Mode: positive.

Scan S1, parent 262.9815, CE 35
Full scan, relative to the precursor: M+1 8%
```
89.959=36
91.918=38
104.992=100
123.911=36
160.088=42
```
Not annotated. tR 11.0 min.

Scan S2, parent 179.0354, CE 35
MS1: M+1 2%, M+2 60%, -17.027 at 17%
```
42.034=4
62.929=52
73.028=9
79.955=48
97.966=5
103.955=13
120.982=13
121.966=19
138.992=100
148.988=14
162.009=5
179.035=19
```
Unassigned. tR 11.1 min.

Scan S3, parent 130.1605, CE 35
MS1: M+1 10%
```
41.038=49 "C3H5+ (loss of C5H15N)"
45.033=21
46.959=8
57.070=69 "C4H9+ (loss of C4H11N)"
74.096=42 "C4H12N+ (loss of C4H8)"
99.003=7
130.159=100 "precursor"
```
The ion is C8H20N+. (p = 0.92). tR 11.1 min.

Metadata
Source: Homo sapiens
MS platform: Thermo Orbitrap Fusion Lumos Tribrid
Run details: method: HILIC positive mode; material: CAR-T cells; health: leukemia, short-term responder to CD19 CAR T therapy; treatment: untreated control; outcome: Short term responders
Dataset: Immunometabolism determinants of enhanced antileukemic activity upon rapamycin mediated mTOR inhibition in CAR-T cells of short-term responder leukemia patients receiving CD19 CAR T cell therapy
